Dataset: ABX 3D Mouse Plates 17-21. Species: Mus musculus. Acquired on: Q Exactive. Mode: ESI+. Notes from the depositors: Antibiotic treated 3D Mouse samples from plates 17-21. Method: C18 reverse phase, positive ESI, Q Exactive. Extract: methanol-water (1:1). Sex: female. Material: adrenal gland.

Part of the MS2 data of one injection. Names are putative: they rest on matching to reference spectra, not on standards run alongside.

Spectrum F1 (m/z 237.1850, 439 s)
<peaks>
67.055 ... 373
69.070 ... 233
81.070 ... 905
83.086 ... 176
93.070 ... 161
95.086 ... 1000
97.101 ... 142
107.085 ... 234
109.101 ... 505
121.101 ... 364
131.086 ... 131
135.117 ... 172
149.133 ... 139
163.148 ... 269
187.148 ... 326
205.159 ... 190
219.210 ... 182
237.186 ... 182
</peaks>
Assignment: The ion is C15H25O2+. Estimated probability 1.00.
Fragment ions: 67.055: C5H7+ | 69.070: C5H9+ | 81.070: C6H9+ | 83.086: C6H11+ | 93.070: C7H9+ | 95.086: C7H11+ | 97.101: C7H13+ | 107.085: C8H11+ | 109.101: C8H13+ | 121.101: C9H13+ | 135.117: C10H15+ | 149.133: C11H17+ (C4H8O2 lost) | 163.148: C12H19+ (C3H6O2 lost) | 187.148: C14H19+ (CH6O2 lost) | 205.159: C14H21O+ (CH4O lost) | 237.186: C15H25O2+ (precursor)

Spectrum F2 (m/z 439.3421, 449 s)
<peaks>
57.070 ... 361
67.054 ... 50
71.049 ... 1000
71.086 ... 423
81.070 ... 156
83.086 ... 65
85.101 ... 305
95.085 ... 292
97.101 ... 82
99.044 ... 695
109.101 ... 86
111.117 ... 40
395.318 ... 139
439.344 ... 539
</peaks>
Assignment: The ion is C26H47O5+. Estimated probability 0.97.
Fragment ions: 57.070: C4H9+ | 67.054: C5H7+ | 71.049: C4H7O+ | 71.086: C5H11+ | 81.070: C6H9+ | 83.086: C6H11+ | 85.101: C6H13+ | 95.085: C7H11+ | 97.101: C7H13+ | 99.044: C5H7O2+ | 109.101: C8H13+ | 111.117: C8H15+ | 439.344: C26H47O5+ (precursor)

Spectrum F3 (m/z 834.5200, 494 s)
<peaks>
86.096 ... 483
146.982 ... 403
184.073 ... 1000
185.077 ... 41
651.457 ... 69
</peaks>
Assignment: Unassigned.

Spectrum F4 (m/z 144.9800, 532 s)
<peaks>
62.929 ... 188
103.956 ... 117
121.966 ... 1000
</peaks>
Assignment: No annotation.

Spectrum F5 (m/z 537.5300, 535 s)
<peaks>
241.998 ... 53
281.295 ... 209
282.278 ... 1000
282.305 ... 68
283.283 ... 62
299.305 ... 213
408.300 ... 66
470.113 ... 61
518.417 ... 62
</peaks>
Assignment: Not annotated.

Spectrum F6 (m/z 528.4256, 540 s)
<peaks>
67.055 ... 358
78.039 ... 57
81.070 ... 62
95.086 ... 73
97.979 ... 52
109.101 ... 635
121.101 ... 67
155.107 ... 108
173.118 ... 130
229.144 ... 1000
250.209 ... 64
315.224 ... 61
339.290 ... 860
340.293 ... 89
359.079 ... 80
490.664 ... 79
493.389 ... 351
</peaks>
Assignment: The ion is C30H58NO6+. Class: Glycerolipids. Estimated probability 1.00.
Fragment ions: 67.055: C5H7+ | 81.070: C6H9+ | 95.086: C7H11+ | 109.101: C8H13+ | 121.101: C9H13+ | 155.107: C9H15O2+ | 173.118: C9H17O3+ | 229.144: C12H21O4+ | 339.290: C21H39O3+ | 493.389: C30H53O5+ (H2O + NH3 lost)

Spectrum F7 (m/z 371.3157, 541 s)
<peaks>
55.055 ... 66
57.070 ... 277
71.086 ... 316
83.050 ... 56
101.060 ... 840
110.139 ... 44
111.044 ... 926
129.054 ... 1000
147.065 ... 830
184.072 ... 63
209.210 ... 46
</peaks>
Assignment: Neutral formula C22H42O4 ([M+H]+); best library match Di(2-ethylhexyl) adipate, SMILES CCCCC(CC)COC(=O)CCCCC(=O)OCC(CC)CCCC. Isomers are not excluded. Belongs to Fatty Acyls.
Fragment ions: 55.055: C4H7+ | 57.070: C4H9+ (piece *CCCC) | 71.086: C5H11+ | 83.050: C5H7O+ | 101.060: C5H9O2+ | 111.044: C6H7O2+ | 129.054: C6H9O3+ | 147.065: C6H11O4+

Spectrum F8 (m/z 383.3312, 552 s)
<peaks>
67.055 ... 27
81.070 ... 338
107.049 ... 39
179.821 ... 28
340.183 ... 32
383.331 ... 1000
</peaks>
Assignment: The ion is C27H43O+. Estimated probability 0.92.
Structure candidates, most likely first: CC(C)CCCC(C)C1CCC2C3C=CC4(OO)CC(O)CCC4(C)C3CCC12C as [M+H-2H2O]+: 0.12 | CCCCCOc1ccc(C(CC2CC=CCC2)C2CCC(CC)CC2)cc1 as [M+H]+: 0.06 | CCCCC1CCC(C(CC2CC=CCC2)c2ccc(OCCC)cc2)CC1 as [M+H]+: 0.05 | other: 0.77
Fragment ions: 67.055: C5H7+ | 81.070: C6H9+ | 107.049: C7H7O+ | 383.331: C27H43O+ (precursor)
